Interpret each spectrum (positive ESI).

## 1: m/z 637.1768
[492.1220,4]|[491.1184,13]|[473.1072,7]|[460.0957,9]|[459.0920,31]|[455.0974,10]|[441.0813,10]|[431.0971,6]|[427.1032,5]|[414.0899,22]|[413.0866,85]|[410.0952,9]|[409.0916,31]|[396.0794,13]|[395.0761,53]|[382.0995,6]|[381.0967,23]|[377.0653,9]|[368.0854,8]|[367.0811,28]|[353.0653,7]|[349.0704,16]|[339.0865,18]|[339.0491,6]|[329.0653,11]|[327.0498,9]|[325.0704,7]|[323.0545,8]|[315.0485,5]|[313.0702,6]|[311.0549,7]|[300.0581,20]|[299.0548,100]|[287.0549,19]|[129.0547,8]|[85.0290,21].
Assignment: Ion C29H33O16+, likely [M+H]+ of C29H32O16; structure open. tR 203 s.
Assigned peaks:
85.0290 C4H5O2+
129.0547 C6H9O3+
287.0549 C15H11O6+
299.0548 C16H11O6+
311.0549 C17H11O6+
313.0702 C17H13O6+
323.0545 C18H11O6+
325.0704 C18H13O6+
327.0498 C17H11O7+
329.0653 C17H13O7+
339.0491 C18H11O7+
339.0865 C19H15O6+
349.0704 C20H13O6+
353.0653 C19H13O7+
367.0811 C20H15O7+
381.0967 C21H17O7+
395.0761 C21H15O8+
409.0916 C22H17O8+
413.0866 C21H17O9+
427.1032 C22H19O9+
431.0971 C21H19O10+
441.0813 C22H17O10+
455.0974 C23H19O10+
459.0920 C22H19O11+
473.1072 C23H21O11+
491.1184 C23H23O12+

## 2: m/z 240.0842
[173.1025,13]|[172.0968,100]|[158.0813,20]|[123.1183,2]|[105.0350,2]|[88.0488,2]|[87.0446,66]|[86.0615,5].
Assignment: Ion C9H15NNaO5+, likely [M+Na]+ of C9H15NO5; structure open. Likely class: Carboxylic acids and derivatives. This ion alone may not settle the call. tR 200 s.
Assigned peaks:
87.0446 C4H7O2+
158.0813 C7H12NO3+ loss of C2H3NaO2
172.0968 C8H14NO3+ loss of CHNaO2

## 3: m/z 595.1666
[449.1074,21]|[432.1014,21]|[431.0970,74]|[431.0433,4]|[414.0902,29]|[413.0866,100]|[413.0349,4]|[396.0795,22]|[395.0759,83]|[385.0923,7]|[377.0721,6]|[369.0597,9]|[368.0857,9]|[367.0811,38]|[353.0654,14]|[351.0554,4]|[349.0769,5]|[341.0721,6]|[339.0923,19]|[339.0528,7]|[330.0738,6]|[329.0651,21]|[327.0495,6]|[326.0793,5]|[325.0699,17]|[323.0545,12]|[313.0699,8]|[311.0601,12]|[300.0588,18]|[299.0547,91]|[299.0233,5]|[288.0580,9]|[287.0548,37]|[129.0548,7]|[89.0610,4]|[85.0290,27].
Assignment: Composition C27H31O15+; not identified further. tR 204 s.
Assigned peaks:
85.0290 C4H5O2+
129.0548 C6H9O3+
287.0548 C15H11O6+
299.0547 C16H11O6+
323.0545 C18H11O6+
327.0495 C17H11O7+
329.0651 C17H13O7+
339.0923 C12H19O11+
341.0721 C11H17O12+
349.0769 C13H17O11+
351.0554 C12H15O12+
353.0654 C19H13O7+
367.0811 C20H15O7+
369.0597 C19H13O8+
377.0721 C14H17O12+
385.0923 C20H17O8+
413.0349 C16H13O13+
413.0866 C21H17O9+
431.0970 C21H19O10+
449.1074 C21H21O11+

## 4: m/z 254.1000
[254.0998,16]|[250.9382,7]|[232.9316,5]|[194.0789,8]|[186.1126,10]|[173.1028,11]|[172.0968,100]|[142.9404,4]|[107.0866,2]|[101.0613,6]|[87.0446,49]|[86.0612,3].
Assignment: Ion C10H17NNaO5+, likely [M+Na]+ of C10H17NO5; structure open. Likely class: Carboxylic acids and derivatives. This ion alone may not settle the call. tR 203 s.
Assigned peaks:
87.0446 C4H7O2+
172.0968 C8H14NO3+ loss of C2H3NaO2
186.1126 C9H16NO3+ loss of CHNaO2
194.0789 C8H13NNaO3+ loss of C2H4O2
254.0998 C10H17NNaO5+ (precursor)

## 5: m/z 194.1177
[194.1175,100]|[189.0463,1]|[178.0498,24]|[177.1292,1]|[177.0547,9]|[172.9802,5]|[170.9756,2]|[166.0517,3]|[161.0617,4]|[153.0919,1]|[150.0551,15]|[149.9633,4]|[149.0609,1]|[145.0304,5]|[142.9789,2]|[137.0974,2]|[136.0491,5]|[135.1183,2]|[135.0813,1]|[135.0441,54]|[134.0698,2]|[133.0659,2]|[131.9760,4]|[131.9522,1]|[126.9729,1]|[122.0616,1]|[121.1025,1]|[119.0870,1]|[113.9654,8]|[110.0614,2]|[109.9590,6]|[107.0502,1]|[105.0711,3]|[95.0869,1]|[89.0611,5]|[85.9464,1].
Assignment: Composition C11H16NO2+; not identified further. tR 195 s.
Assigned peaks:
105.0711 C8H9+ loss of C3H7NO2
135.0441 C8H7O2+ loss of C3H9N
150.0551 C8H8NO2+ loss of C3H8
194.1175 C11H16NO2+ (precursor)

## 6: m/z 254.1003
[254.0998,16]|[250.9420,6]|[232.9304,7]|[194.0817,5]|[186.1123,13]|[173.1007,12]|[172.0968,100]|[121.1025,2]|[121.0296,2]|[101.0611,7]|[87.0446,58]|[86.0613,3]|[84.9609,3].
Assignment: Ion C10H17NNaO5+, likely [M+Na]+ of C10H17NO5; structure open. Likely class: Carboxylic acids and derivatives. This ion alone may not settle the call. tR 209 s.
Assigned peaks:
87.0446 C4H7O2+
172.0968 C8H14NO3+ loss of C2H3NaO2
186.1123 C9H16NO3+ loss of CHNaO2
194.0817 C10H12NO3+ loss of H5NaO2
254.0998 C10H17NNaO5+ (precursor)

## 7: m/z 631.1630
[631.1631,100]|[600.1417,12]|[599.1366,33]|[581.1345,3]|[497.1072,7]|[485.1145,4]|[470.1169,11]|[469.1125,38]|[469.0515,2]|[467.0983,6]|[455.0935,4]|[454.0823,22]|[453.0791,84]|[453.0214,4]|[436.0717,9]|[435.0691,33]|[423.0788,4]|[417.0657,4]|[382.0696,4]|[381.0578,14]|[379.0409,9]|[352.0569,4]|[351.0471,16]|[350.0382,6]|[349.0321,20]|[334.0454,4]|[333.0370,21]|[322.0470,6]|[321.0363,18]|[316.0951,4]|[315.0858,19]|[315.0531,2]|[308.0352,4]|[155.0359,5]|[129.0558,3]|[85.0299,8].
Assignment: Ion C28H32NaO15+, likely [M+Na]+ of C28H32O15; structure open. tR 193 s.
Assigned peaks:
321.0363 C16H10NaO6+
333.0370 C17H10NaO6+
349.0321 C17H10NaO7+
351.0471 C17H12NaO7+
381.0578 C18H14NaO8+
423.0788 C15H19O14+
435.0691 C21H16NaO9+
453.0791 C21H18NaO10+
469.1125 C22H22NaO10+
599.1366 C27H28NaO14+ loss of CH4O
631.1631 C28H32NaO15+ (precursor)

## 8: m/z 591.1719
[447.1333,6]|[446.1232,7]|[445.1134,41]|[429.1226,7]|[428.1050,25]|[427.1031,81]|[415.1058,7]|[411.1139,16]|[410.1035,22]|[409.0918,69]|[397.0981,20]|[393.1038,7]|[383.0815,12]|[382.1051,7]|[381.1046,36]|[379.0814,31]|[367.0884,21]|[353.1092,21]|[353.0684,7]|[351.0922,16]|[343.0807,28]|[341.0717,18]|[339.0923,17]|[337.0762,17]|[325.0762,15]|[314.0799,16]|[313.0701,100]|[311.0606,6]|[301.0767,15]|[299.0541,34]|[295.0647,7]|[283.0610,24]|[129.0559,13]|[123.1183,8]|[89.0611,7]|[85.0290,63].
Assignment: Ion C28H31O14+, likely [M+H]+ of C28H30O14; structure open. Likely class: Flavonoids. tR 200 s.
Assigned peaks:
85.0290 C4H5O2+
283.0610 C16H11O5+
301.0767 C9H17O11+
311.0606 C10H15O11+
313.0701 C17H13O6+
314.0799 C17H14O6+•
325.0762 C11H17O11+
337.0762 C12H17O11+
339.0923 C12H19O11+
341.0717 C11H17O12+
343.0807 C18H15O7+
351.0922 C13H19O11+
353.1092 C13H21O11+
367.0884 C13H19O12+
379.0814 C21H15O7+
381.1046 C14H21O12+
383.0815 C13H19O13+
393.1038 C15H21O12+
397.0981 C14H21O13+
409.0918 C22H17O8+
411.1139 C15H23O13+
427.1031 C22H19O9+
445.1134 C22H21O10+

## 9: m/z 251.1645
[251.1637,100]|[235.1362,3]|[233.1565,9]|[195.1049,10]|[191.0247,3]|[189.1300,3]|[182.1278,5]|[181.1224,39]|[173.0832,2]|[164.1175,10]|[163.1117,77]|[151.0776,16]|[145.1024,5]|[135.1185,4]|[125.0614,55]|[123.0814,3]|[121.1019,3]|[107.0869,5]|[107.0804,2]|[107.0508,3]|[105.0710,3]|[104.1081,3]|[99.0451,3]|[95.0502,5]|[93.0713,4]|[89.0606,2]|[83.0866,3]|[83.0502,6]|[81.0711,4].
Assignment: Ion C15H23O3+, likely [M+H]+ of C15H22O3; structure open. tR 210 s.
Assigned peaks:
83.0502 C5H7O+
83.0866 C6H11+
95.0502 C6H7O+
105.0710 C8H9+
121.1019 C9H13+
145.1024 C11H13+
163.1117 C11H15O+ loss of C4H8O2
181.1224 C11H17O2+ loss of C4H6O
251.1637 C15H23O3+ (precursor)

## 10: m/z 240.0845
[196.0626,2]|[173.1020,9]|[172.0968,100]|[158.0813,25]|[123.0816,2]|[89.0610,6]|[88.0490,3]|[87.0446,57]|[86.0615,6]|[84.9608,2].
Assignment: Ion C9H15NNaO5+, likely [M+Na]+ of C9H15NO5; structure open. Likely class: Carboxylic acids and derivatives. This ion alone may not settle the call. tR 207 s.
Assigned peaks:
87.0446 C4H7O2+
158.0813 C7H12NO3+ loss of C2H3NaO2
172.0968 C8H14NO3+ loss of CHNaO2

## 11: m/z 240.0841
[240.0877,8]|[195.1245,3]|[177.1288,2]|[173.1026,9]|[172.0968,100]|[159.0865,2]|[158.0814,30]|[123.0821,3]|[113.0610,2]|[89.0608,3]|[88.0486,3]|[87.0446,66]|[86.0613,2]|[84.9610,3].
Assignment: Ion C9H15NNaO5+, likely [M+Na]+ of C9H15NO5; structure open. Likely class: Carboxylic acids and derivatives. This ion alone may not settle the call. tR 212 s.
Assigned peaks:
87.0446 C4H7O2+
158.0814 C7H12NO3+ loss of C2H3NaO2
172.0968 C8H14NO3+ loss of CHNaO2

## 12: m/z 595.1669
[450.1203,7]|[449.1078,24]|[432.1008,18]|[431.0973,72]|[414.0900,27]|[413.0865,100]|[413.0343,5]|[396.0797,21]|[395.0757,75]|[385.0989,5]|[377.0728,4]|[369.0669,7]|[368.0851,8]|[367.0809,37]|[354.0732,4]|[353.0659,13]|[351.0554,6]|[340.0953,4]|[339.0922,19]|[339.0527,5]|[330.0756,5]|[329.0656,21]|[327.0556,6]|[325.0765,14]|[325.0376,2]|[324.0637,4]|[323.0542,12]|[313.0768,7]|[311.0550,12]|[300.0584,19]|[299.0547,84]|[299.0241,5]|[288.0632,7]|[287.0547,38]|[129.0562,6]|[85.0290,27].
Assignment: Composition C27H31O15+; not identified further. tR 210 s.
Assigned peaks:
85.0290 C4H5O2+
287.0547 C15H11O6+
299.0241 C8H11O12+
299.0547 C16H11O6+
311.0550 C17H11O6+
313.0768 C10H17O11+
325.0765 C11H17O11+
327.0556 C10H15O12+
329.0656 C17H13O7+
339.0922 C12H19O11+
351.0554 C12H15O12+
353.0659 C19H13O7+
367.0809 C20H15O7+
369.0669 C12H17O13+
377.0728 C14H17O12+
385.0989 C13H21O13+
413.0343 C16H13O13+
413.0865 C21H17O9+
431.0973 C21H19O10+
449.1078 C21H21O11+

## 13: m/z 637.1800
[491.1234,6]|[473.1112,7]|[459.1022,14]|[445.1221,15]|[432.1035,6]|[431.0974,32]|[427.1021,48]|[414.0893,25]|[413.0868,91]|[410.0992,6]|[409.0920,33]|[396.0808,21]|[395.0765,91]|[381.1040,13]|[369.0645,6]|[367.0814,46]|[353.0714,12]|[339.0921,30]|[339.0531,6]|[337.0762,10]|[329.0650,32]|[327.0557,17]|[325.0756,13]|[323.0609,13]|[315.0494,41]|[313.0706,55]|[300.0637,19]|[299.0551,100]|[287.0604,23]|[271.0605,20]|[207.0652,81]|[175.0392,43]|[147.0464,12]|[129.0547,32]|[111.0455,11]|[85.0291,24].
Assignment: Ion C29H33O16+, likely [M+H]+ of C29H32O16; structure open. tR 197 s.
Assigned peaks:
85.0291 C4H5O2+
129.0547 C6H9O3+
175.0392 C10H7O3+
207.0652 C11H11O4+
271.0605 C15H11O5+
287.0604 C8H15O11+
299.0551 C16H11O6+
300.0637 C16H12O6+•
313.0706 C17H13O6+
315.0494 C16H11O7+
323.0609 C11H15O11+
327.0557 C10H15O12+
329.0650 C17H13O7+
337.0762 C12H17O11+
339.0921 C12H19O11+
353.0714 C12H17O12+
367.0814 C20H15O7+
381.1040 C14H21O12+
395.0765 C21H15O8+
409.0920 C22H17O8+
413.0868 C21H17O9+
427.1021 C22H19O9+
431.0974 C21H19O10+

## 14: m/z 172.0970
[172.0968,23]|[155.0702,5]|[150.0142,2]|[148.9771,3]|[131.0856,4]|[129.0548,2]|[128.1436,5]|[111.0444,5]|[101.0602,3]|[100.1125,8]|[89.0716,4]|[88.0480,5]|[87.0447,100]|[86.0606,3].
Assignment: Composition C8H14NO3+; not identified further. tR 198 s.
Assigned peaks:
87.0447 C4H7O2+ loss of C4H7NO
100.1125 C6H14N+ loss of C2O3
111.0444 C6H7O2+ loss of C2H7NO
155.0702 C8H11O3+ loss of NH3
172.0968 C8H14NO3+ (precursor)

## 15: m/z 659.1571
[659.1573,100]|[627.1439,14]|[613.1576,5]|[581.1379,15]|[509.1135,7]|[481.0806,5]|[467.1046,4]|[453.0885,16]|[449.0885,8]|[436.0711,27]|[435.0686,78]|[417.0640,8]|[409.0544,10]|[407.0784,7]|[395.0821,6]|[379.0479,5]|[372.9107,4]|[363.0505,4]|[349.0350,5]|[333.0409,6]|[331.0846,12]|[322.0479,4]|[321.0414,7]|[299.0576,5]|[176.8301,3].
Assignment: Ion C29H32NaO16+, likely [M+Na]+ of C29H32O16; structure open. tR 200 s.
Assigned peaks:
363.0505 C20H11O7+
379.0479 C11H16NaO13+
407.0784 C22H15O8+
417.0640 C14H18NaO13+
435.0686 C21H16NaO9+
453.0885 C16H21O15+
467.1046 C17H23O15+
481.0806 C15H22NaO16+
659.1573 C29H32NaO16+ (precursor)

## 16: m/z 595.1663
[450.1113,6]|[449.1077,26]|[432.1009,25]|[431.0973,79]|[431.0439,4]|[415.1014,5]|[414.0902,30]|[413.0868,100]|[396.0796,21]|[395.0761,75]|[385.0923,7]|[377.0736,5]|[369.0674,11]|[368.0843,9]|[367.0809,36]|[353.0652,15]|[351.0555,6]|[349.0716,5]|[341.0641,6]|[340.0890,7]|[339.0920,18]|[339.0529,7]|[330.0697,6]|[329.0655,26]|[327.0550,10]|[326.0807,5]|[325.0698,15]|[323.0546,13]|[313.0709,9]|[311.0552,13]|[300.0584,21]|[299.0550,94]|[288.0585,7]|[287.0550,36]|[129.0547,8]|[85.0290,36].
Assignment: Composition C27H31O15+; not identified further. tR 194 s.
Assigned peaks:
85.0290 C4H5O2+
129.0547 C6H9O3+
287.0550 C15H11O6+
299.0550 C16H11O6+
311.0552 C17H11O6+
313.0709 C17H13O6+
323.0546 C18H11O6+
329.0655 C17H13O7+
339.0920 C12H19O11+
351.0555 C12H15O12+
353.0652 C19H13O7+
367.0809 C20H15O7+
369.0674 C12H17O13+
377.0736 C14H17O12+
385.0923 C20H17O8+
413.0868 C21H17O9+
415.1014 C21H19O9+
431.0973 C21H19O10+
449.1077 C21H21O11+

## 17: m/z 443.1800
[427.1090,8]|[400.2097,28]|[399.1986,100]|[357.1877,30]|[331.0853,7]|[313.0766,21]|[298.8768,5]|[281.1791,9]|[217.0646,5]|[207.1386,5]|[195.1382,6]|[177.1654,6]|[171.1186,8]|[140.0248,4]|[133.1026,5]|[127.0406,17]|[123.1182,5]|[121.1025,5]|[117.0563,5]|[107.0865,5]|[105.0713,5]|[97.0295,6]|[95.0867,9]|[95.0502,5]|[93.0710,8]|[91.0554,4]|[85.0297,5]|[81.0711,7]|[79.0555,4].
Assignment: No annotation. tR 205 s.

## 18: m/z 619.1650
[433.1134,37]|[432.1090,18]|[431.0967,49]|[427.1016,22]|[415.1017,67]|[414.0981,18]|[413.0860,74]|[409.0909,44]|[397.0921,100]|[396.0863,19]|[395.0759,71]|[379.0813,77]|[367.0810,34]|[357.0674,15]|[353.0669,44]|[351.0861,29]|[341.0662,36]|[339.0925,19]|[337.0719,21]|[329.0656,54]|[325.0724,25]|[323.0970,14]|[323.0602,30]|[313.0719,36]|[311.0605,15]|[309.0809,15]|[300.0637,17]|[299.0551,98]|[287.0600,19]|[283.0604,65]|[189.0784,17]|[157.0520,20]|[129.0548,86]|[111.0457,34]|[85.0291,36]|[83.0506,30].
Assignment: Ion C29H31O15+, likely [M+H]+ of C29H30O15; structure open. Likely class: Flavonoids. tR 198 s.
Assigned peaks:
85.0291 C4H5O2+
129.0548 C6H9O3+
283.0604 C16H11O5+
299.0551 C16H11O6+
300.0637 C16H12O6+•
309.0809 C11H17O10+
311.0605 C10H15O11+
313.0719 C17H13O6+
323.0602 C11H15O11+
323.0970 C12H19O10+
325.0724 C18H13O6+
329.0656 C17H13O7+
337.0719 C19H13O6+
339.0925 C12H19O11+
341.0662 C18H13O7+
351.0861 C20H15O6+
353.0669 C19H13O7+
357.0674 C11H17O13+
367.0810 C20H15O7+
379.0813 C21H15O7+
395.0759 C21H15O8+
396.0863 C21H16O8+•
397.0921 C21H17O8+
409.0909 C22H17O8+
413.0860 C21H17O9+
415.1017 C21H19O9+
427.1016 C22H19O9+
431.0967 C21H19O10+
433.1134 C21H21O10+

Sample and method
Species: Zea mays
Acquired on: Q-Exactive
Health: infected
Method: Q-Exactive LC-MS/MS
Dataset: 3D-Maize I
MassIVE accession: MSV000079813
